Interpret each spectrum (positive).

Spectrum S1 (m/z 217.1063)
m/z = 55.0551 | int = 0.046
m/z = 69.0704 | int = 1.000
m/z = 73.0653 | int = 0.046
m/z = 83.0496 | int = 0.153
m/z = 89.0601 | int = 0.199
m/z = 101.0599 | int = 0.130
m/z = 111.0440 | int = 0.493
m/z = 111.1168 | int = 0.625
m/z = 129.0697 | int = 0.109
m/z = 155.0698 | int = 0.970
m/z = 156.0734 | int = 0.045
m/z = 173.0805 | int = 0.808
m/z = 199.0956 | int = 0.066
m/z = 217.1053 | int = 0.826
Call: Formula C9H14N4O ([M+Na]+), rings plus double bonds: 5. No structure assigned. Observed at 0.9 min.
Fragment ions: 55.0551 C4H7+ | 69.0704 C5H9+ | 73.0653 C4H9O+ | 83.0496 C5H7O+ | 173.0805 C7H10N4Na+ loss of C2H4O | 199.0956 C9H12N4Na+ loss of H2O | 217.1053 precursor

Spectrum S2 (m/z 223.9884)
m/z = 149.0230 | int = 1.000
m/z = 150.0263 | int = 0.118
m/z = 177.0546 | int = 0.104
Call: No annotation. Observed at 1.2 min.

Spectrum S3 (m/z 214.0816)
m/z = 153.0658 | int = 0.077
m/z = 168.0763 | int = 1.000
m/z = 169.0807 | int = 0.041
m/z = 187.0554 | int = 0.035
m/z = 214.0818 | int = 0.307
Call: Likely formula C8H11N3O4 ([M+H]+, ion C8H12N3O4+). Likely class: Carboxylic acids and derivatives. Observed at 1.4 min.
Fragment ions: 153.0658 C7H9N2O2+ loss of CH3NO2 | 168.0763 C7H10N3O2+ loss of CH2O2 | 214.0818 precursor

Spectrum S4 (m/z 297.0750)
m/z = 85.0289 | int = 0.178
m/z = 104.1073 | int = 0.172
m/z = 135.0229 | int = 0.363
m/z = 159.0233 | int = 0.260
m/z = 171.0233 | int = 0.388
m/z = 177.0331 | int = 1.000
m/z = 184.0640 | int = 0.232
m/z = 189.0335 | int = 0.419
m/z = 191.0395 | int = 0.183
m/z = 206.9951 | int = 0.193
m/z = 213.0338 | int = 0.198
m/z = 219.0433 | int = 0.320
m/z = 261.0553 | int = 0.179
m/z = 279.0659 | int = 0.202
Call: Ion formula C17H13O5+; adduct and structure open. Observed at 1.7 min.
Fragment ions: 85.0289 C4H5O2+ | 261.0553 C17H9O3+ loss of 2 H2O | 279.0659 C17H11O4+ loss of H2O

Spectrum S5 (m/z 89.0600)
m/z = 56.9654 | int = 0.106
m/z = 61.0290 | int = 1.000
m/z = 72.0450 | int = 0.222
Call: Ion formula C4H9O2+; adduct and structure open. Observed at 3.3 min.
Chance of each structure for C4H8O2 [M+H]+: Ethyl acetate, CCOC(C)=O: 19% | Isopropyl formate, CC(C)OC=O: 6% | none of these: 75%
Fragment ions: 61.0290 C2H5O2+ loss of C2H4

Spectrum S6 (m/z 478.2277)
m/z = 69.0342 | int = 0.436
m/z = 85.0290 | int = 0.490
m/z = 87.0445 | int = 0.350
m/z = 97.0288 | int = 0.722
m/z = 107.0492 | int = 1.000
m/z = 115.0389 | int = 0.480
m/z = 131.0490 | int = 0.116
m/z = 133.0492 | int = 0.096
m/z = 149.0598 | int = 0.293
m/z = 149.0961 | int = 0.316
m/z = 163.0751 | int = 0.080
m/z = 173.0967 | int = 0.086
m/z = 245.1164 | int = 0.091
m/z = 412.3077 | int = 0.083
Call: Ion formula C21H36NO11+; adduct and structure open. Likely class: Fatty Acyls. Observed at 7.5 min.
Fragment ions: 69.0342 C4H5O+ | 85.0290 C4H5O2+ | 87.0445 C4H7O2+ | 97.0288 C5H5O2+ | 107.0492 C7H7O+ | 115.0389 C5H7O3+ | 131.0490 C9H7O+ | 133.0492 C5H9O4+ | 149.0598 C9H9O2+ | 149.0961 C10H13O+ | 163.0751 C10H11O2+ | 173.0967 C12H13O+ | 245.1164 C15H17O3+

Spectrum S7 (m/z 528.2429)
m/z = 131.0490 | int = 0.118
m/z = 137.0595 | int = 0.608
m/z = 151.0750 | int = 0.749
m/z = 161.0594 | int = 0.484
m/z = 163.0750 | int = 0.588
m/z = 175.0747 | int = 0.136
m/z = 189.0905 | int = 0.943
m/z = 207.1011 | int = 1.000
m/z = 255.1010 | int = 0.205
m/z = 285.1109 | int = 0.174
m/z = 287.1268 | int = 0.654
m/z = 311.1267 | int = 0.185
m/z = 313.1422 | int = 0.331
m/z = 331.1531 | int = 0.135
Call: Likely formula C25H34O11 ([M+NH4]+, ion C25H38NO11+). Observed at 7.5 min.
Fragment ions: 131.0490 C9H7O+ | 137.0595 C8H9O2+ | 151.0750 C9H11O2+ | 161.0594 C10H9O2+ | 163.0750 C10H11O2+ | 175.0747 C11H11O2+ | 189.0905 C12H13O2+ | 207.1011 C12H15O3+ | 255.1010 C16H15O3+ | 285.1109 C17H17O4+ | 287.1268 C17H19O4+ | 331.1531 C19H23O5+

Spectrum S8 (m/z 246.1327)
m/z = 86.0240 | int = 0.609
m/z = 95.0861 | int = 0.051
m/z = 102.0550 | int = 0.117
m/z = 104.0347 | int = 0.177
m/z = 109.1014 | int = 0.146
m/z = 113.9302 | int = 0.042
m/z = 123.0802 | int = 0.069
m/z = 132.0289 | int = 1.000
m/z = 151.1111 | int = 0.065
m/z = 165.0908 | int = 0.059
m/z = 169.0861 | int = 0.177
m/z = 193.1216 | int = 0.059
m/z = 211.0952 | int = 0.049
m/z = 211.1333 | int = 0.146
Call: Likely formula C11H19NO5 ([M+H]+, ion C11H20NO5+). Likely class: Carboxylic acids and derivatives. Observed at 7.7 min.
Chance of each structure for C11H19NO5 [M+H]+: CCCCCC(=O)CC(NCC(=O)O)C(=O)O (in silico): 11% | none of these: 89%
Fragment ions: 86.0240 C3H4NO2+ | 95.0861 C7H11+ | 102.0550 C4H8NO2+ | 104.0347 C3H6NO3+ | 109.1014 C8H13+ | 123.0802 C8H11O+ | 132.0289 C4H6NO4+ | 151.1111 C10H15O+ loss of CH5NO4 | 165.0908 C10H13O2+ loss of CH7NO3 | 169.0861 C9H13O3+ loss of C2H7NO2

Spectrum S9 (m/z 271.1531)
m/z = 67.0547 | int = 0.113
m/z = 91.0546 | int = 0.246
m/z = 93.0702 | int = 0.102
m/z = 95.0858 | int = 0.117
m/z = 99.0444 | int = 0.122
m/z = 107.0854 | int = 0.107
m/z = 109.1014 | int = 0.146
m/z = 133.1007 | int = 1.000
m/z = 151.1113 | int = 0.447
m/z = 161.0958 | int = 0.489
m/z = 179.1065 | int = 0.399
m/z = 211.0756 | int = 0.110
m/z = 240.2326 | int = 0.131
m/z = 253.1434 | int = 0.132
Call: Ion formula C14H23O5+; adduct and structure open. Observed at 8.1 min.
Fragment ions: 67.0547 C5H7+ | 91.0546 C7H7+ | 93.0702 C7H9+ | 95.0858 C7H11+ | 99.0444 C5H7O2+ | 107.0854 C8H11+ | 109.1014 C8H13+ | 133.1007 C10H13+ | 151.1113 C10H15O+ | 161.0958 C11H13O+ | 179.1065 C11H15O2+ loss of C3H8O3 | 253.1434 C14H21O4+ loss of H2O

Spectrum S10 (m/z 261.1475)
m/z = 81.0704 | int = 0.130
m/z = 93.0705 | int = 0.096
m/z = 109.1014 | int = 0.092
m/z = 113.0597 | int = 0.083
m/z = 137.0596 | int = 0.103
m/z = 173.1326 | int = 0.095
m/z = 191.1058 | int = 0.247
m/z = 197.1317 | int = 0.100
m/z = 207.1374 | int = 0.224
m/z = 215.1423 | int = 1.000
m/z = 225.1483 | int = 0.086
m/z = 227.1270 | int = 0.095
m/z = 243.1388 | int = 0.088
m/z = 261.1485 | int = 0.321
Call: Ion formula C16H21O3+; adduct and structure open. Observed at 8.1 min.
Fragment ions: 81.0704 C6H9+ | 93.0705 C7H9+ | 109.1014 C8H13+ | 113.0597 C6H9O2+ | 137.0596 C8H9O2+ | 173.1326 C13H17+ loss of C3H4O3 | 191.1058 C12H15O2+ loss of C4H6O | 197.1317 C15H17+ loss of CH2O2 + H2O | 207.1374 C13H19O2+ loss of C3H2O | 215.1423 C15H19O+ loss of CH2O2 | 243.1388 C16H19O2+ loss of H2O | 261.1485 precursor

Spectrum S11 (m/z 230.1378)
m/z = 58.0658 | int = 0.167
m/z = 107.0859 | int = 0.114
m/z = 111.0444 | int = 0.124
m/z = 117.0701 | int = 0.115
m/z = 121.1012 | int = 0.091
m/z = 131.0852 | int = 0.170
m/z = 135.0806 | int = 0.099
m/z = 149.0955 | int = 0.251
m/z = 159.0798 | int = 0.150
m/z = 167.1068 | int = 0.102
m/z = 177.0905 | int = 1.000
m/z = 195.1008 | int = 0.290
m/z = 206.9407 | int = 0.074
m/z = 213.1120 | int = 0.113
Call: Likely formula C11H16O4 ([M+NH4]+, ion C11H20NO4+). Observed at 8.2 min.
Fragment ions: 107.0859 C8H11+ | 111.0444 C6H7O2+ | 117.0701 C9H9+ | 121.1012 C9H13+ | 131.0852 C10H11+ loss of CH9NO4 | 135.0806 C9H11O+ loss of C2H9NO3 | 149.0955 C10H13O+ loss of CH7NO3 | 159.0798 C11H11O+ loss of H9NO3 | 167.1068 C10H15O2+ loss of CH5NO2 | 177.0905 C11H13O2+ loss of 2 H2O + NH3 | 195.1008 C11H15O3+ loss of H2O + NH3 | 213.1120 C11H17O4+ loss of NH3

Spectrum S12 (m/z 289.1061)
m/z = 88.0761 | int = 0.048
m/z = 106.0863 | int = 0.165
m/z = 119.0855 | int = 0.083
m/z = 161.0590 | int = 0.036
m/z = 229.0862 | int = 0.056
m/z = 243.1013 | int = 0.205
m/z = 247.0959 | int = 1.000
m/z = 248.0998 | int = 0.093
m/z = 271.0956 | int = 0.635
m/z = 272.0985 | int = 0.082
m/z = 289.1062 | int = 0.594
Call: Likely formula C16H16O5 ([M+H]+, ion C16H17O5+). Observed at 8.2 min.
Chance of each structure for C16H16O5 [M+H]+: COc1cc(O)cc2cc3c(c(O)c12)C(=O)CC(C)(O)C3: 6% | Torosachrysone, COc1cc(O)c2c(O)c3c(cc2c1)CC(C)(O)CC3=O: 4% | none of these: 90%
Fragment ions: 119.0855 C9H11+ | 229.0862 C14H13O3+ loss of C2H4O2 | 243.1013 C15H15O3+ loss of CH2O2 | 247.0959 C14H15O4+ loss of C2H2O | 271.0956 C16H15O4+ loss of H2O | 289.1062 precursor

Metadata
Organisms in the study include: Bacteria, Fungi
Instrument: Q Exactive Plus
Sample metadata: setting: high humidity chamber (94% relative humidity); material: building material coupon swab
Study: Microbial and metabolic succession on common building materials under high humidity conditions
